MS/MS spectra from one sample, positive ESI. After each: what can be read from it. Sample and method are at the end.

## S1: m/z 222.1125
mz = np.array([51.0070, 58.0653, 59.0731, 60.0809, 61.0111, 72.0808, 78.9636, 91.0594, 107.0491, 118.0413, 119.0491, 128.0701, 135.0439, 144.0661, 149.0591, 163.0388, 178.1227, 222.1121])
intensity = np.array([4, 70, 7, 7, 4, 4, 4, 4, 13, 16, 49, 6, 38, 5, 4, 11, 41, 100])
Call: Composition C12H16NO3+; not identified further. (p = 1.00). tR 72 s.
Peak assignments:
- 222.1121: C12H16NO3+ (precursor)
- 178.1227: C11H16NO+ (CO2 lost)
- 163.0388: C9H7O3+ (C3H9N lost)
- 149.0591: C9H9O2+ (C3H7NO lost)
- 144.0661: C6H10NO3+ (C6H6 lost)
- 135.0439: C8H7O2+ (C4H9NO lost)
- 128.0701: C6H10NO2+ (C6H6O lost)
- 119.0491: C8H7O+
- 118.0413: C8H6O+•
- 107.0491: C7H7O+
- 72.0808: C4H10N+
- 60.0809: C3H10N+
- 58.0653: C3H8N+
- 51.0070: H3O3+

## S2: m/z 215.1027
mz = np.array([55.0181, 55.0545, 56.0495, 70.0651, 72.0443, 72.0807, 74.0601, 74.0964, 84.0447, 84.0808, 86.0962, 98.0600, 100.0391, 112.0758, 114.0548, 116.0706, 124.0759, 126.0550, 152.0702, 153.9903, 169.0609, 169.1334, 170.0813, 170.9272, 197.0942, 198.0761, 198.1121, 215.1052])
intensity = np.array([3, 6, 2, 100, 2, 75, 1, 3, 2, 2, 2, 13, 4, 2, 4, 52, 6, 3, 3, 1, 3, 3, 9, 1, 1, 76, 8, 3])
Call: C9H15N2O4+; most likely C9H14N2O4 as [M+H]+. No structure assigned. Likely class: Carboxylic acids and derivatives. (p = 0.98). tR 70 s.
Structure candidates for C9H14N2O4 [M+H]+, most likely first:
- NC(=O)CCC(=O)N1CCCC1C(=O)O (in silico) (0.18)
- other (0.82)
Peak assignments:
- 198.0761: C9H12NO4+ (NH3 lost)
- 170.0813: C8H12NO3+ (CH3NO lost)
- 124.0759: C7H10NO+ (C2H5NO3 lost)
- 116.0706: C5H10NO2+ (C4H5NO2 lost)
- 114.0548: C5H8NO2+
- 98.0600: C5H8NO+
- 72.0807: C4H10N+
- 70.0651: C4H8N+
- 55.0545: C4H7+

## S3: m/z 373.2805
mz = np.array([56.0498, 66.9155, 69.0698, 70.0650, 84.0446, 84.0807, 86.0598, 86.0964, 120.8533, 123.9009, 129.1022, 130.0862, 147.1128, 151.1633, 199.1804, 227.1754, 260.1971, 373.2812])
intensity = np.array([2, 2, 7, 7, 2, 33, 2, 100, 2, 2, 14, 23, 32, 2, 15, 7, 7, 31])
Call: Putatively isoleucylisoleucyllysine (C18H36N4O4, [M+H]+): CCC(C)C(N)C(=O)NC(C(=O)NC(CCCCN)C(=O)O)C(C)CC Stereochemistry is not determined. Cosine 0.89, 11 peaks. tR 70 s.
Peak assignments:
- 373.2812: C18H37N4O4+ (precursor)
- 260.1971: C12H26N3O3+
- 227.1754: C12H23N2O2+
- 199.1804: C11H23N2O+
- 147.1128: C6H15N2O2+
- 130.0862: C6H12NO2+
- 129.1022: C6H13N2O+
- 86.0964: C5H12N+
- 86.0598: C4H8NO+
- 84.0807: C5H10N+
- 84.0446: C4H6NO+
- 70.0650: C4H8N+

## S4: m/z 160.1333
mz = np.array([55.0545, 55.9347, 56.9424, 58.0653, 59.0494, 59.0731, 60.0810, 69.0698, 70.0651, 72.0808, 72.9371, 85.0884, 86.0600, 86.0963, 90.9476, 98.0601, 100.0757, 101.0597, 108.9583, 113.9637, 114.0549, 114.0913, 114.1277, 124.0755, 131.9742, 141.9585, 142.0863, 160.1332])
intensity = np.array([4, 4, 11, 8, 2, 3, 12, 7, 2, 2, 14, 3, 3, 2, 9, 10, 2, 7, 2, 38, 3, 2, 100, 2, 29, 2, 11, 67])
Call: Composition C8H18NO2+; not identified further. (p = 0.98). tR 68 s.
Peak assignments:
- 160.1332: C8H18NO2+ (precursor)
- 114.1277: C7H16N+ (CH2O2 lost)
- 101.0597: C5H9O2+ (C3H9N lost)
- 98.0601: C5H8NO+ (C3H10O lost)
- 69.0698: C5H9+ (C3H9NO2 lost)
- 60.0810: C3H10N+
- 58.0653: C3H8N+

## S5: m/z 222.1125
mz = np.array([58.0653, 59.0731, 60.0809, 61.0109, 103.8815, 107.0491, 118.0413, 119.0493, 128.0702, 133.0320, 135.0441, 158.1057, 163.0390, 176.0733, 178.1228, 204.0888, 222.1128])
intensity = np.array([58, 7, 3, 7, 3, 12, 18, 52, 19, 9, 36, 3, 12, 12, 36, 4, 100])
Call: Composition C12H16NO3+; not identified further. (p = 1.00). tR 69 s.
Peak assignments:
- 222.1128: C12H16NO3+ (precursor)
- 178.1228: C11H16NO+ (CO2 lost)
- 163.0390: C9H7O3+ (C3H9N lost)
- 135.0441: C8H7O2+ (C4H9NO lost)
- 128.0702: C6H10NO2+ (C6H6O lost)
- 119.0493: C8H7O+
- 118.0413: C8H6O+•
- 107.0491: C7H7O+
- 60.0809: C3H10N+
- 58.0653: C3H8N+

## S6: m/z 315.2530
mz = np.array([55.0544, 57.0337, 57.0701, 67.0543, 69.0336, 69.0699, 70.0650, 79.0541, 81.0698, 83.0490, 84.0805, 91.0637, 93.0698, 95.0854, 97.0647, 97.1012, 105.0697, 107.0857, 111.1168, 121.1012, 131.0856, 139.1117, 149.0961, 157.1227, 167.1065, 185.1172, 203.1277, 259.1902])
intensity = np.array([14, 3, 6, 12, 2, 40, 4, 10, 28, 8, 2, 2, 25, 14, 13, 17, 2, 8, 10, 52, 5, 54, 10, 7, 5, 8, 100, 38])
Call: C18H34O4, seen as [M+H]+. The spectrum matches Dibutyl sebacate, CCCCOC(=O)CCCCCCCCC(=O)OCCCC (MSI level 2). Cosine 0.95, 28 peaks. tR 71 s.
Peak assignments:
- 259.1902: C14H27O4+ (C4H8 lost)
- 203.1277: C10H19O4+
- 185.1172: C10H17O3+
- 167.1065: C10H15O2+
- 157.1227: C9H17O2+
- 149.0961: C10H13O+
- 139.1117: C9H15O+
- 131.0856: C10H11+
- 121.1012: C9H13+
- 111.1168: C8H15+
- 107.0857: C8H11+
- 105.0697: C8H9+
- 97.1012: C7H13+
- 97.0647: C6H9O+
- 95.0854: C7H11+
- 93.0698: C7H9+
- 83.0490: C5H7O+
- 81.0698: C6H9+
- 79.0541: C6H7+
- 69.0699: C5H9+
- 69.0336: C4H5O+
- 67.0543: C5H7+
- 57.0701: C4H9+
- 57.0337: C3H5O+
- 55.0544: C4H7+

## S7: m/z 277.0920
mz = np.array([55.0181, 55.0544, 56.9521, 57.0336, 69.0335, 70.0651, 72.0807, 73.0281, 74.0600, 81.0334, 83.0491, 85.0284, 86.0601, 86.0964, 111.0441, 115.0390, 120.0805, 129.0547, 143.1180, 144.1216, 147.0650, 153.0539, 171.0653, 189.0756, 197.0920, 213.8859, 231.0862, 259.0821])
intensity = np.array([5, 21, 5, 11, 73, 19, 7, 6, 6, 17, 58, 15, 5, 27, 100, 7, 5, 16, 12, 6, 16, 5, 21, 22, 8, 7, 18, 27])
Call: Formula only (level 4): ion C11H17O8+; adduct uncertain. tR 73 s.
Peak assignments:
- 231.0862: C10H15O6+ (CH2O2 lost)
- 189.0756: C8H13O5+ (C3H4O3 lost)
- 171.0653: C8H11O4+
- 153.0539: C8H9O3+
- 147.0650: C6H11O4+
- 129.0547: C6H9O3+
- 115.0390: C5H7O3+
- 111.0441: C6H7O2+
- 85.0284: C4H5O2+
- 83.0491: C5H7O+
- 81.0334: C5H5O+
- 73.0281: C3H5O2+
- 69.0335: C4H5O+
- 57.0336: C3H5O+
- 55.0544: C4H7+
- 55.0181: C3H3O+

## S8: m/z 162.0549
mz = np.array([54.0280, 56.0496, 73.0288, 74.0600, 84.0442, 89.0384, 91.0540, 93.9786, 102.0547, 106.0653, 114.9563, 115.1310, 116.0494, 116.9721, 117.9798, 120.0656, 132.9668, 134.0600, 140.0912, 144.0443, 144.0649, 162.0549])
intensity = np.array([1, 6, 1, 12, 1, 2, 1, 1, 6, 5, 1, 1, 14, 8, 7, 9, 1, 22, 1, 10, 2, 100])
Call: C9H8NO2+; most likely C9H7NO2 as [M+H]+. No structure assigned. (p = 0.89). tR 73 s.
Structure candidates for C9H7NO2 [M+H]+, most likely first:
- Quinoline-4,8-diol, Oc1ccnc2c(O)cccc12 (0.06)
- quinoline-2,6-diol, Oc1ccc2nc(O)ccc2c1 (0.05)
- 1,5-isoquinolinediol, O=c1[nH]ccc2c(O)cccc12 (0.04)
- 4,6-Dihydroxyquinoline, O=c1cc[nH]c2ccc(O)cc12 (0.04)
- other (0.81)
Peak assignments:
- 162.0549: C9H8NO2+ (precursor)
- 144.0443: C9H6NO+ (H2O lost)
- 134.0600: C8H8NO+ (CO lost)
- 116.0494: C8H6N+ (CH2O2 lost)
- 106.0653: C7H8N+ (C2O2 lost)
- 91.0540: C7H7+ (C2HNO2 lost)
- 89.0384: C7H5+ (C2H3NO2 lost)
- 73.0288: C3H5O2+ (C6H3N lost)

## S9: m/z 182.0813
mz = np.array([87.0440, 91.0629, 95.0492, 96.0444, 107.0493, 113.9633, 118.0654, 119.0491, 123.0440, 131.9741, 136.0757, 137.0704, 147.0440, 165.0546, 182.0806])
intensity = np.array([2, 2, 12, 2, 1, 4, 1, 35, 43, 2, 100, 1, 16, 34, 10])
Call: [M+H]+ of Tyrosine (C9H11NO3); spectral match. NC(Cc1ccc(O)cc1)C(=O)O. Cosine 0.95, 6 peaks. tR 73 s.
Peak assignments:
- 182.0806: C9H12NO3+ (precursor)
- 165.0546: C9H9O3+ (NH3 lost)
- 147.0440: C9H7O2+ (H2O + NH3 lost)
- 136.0757: C8H10NO+ (CH2O2 lost)
- 123.0440: C7H7O2+ (C2H5NO lost)
- 119.0491: C8H7O+ (CH5NO2 lost)
- 95.0492: C6H7O+ (C3H5NO2 lost)

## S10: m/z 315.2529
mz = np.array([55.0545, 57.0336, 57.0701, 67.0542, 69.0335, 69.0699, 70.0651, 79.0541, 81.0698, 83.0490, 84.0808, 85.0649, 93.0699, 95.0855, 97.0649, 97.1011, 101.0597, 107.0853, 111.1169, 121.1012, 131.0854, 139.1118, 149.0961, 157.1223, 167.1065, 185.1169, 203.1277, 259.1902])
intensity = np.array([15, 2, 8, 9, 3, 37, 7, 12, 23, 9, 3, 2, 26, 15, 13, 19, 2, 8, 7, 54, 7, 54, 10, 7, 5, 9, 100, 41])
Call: Neutral formula C18H34O4 ([M+H]+); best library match Dibutyl sebacate, SMILES O=C(CCCCCCCCC(=O)OCCCC)OCCCC. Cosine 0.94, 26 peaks. tR 68 s.
Peak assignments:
- 259.1902: C14H27O4+ (C4H8 lost)
- 203.1277: C10H19O4+
- 185.1169: C10H17O3+
- 167.1065: C10H15O2+
- 157.1223: C9H17O2+
- 149.0961: C10H13O+
- 139.1118: C9H15O+
- 131.0854: C10H11+
- 121.1012: C9H13+
- 111.1169: C8H15+
- 107.0853: C8H11+
- 101.0597: C5H9O2+
- 97.1011: C7H13+
- 97.0649: C6H9O+
- 95.0855: C7H11+
- 93.0699: C7H9+
- 85.0649: C5H9O+
- 83.0490: C5H7O+
- 81.0698: C6H9+
- 79.0541: C6H7+
- 69.0699: C5H9+
- 69.0335: C4H5O+
- 67.0542: C5H7+
- 57.0701: C4H9+
- 57.0336: C3H5O+
- 55.0545: C4H7+

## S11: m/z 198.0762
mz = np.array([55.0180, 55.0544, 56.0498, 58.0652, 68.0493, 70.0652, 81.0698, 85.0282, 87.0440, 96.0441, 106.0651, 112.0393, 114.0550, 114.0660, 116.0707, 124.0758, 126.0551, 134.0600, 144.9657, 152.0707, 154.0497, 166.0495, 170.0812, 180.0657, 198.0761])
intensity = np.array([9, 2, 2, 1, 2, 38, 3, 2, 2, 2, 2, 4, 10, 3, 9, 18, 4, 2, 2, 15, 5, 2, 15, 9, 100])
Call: Composition C9H12NO4+; not identified further. (p = 1.00). tR 66 s.
Peak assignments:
- 198.0761: C9H12NO4+ (precursor)
- 180.0657: C9H10NO3+ (H2O lost)
- 170.0812: C8H12NO3+ (CO lost)
- 166.0495: C8H8NO3+ (CH4O lost)
- 154.0497: C7H8NO3+ (C2H4O lost)
- 152.0707: C8H10NO2+ (CH2O2 lost)
- 134.0600: C8H8NO+ (CH2O2 + H2O lost)
- 126.0551: C6H8NO2+ (C3H4O2 lost)
- 124.0758: C7H10NO+ (C2H2O3 lost)
- 116.0707: C5H10NO2+ (C4H2O2 lost)
- 114.0550: C5H8NO2+ (C4H4O2 lost)
- 112.0393: C5H6NO2+ (C4H6O2 lost)
- 106.0651: C7H8N+ (C2H4O4 lost)
- 96.0441: C5H6NO+
- 87.0440: C4H7O2+
- 85.0282: C4H5O2+
- 81.0698: C6H9+
- 70.0652: C4H8N+
- 68.0493: C4H6N+
- 56.0498: C3H6N+
- 55.0544: C4H7+
- 55.0180: C3H3O+

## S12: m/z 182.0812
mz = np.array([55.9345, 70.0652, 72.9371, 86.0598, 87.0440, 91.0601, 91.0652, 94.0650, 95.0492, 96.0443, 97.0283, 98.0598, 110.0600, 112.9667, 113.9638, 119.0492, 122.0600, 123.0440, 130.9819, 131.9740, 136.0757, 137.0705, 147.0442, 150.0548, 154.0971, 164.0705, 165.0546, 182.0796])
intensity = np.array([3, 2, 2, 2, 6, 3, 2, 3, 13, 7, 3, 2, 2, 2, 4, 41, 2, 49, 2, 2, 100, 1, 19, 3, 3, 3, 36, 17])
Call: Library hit: Tyrosine; C9H11NO3; [M+H]+; O=C(O)C(N)Cc1ccc(O)cc1. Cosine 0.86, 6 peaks. tR 66 s.
Peak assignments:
- 182.0796: C9H12NO3+ (precursor)
- 165.0546: C9H9O3+ (NH3 lost)
- 147.0442: C9H7O2+ (H2O + NH3 lost)
- 136.0757: C8H10NO+ (CH2O2 lost)
- 123.0440: C7H7O2+ (C2H5NO lost)
- 119.0492: C8H7O+ (CH5NO2 lost)
- 95.0492: C6H7O+ (C3H5NO2 lost)

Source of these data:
Species: Mus musculus
Instrument: Q Exactive
Extract: 70% methanol
Material: feces
Genotype: Baat knockout
Data set: BAAT knockout mouse metabolome
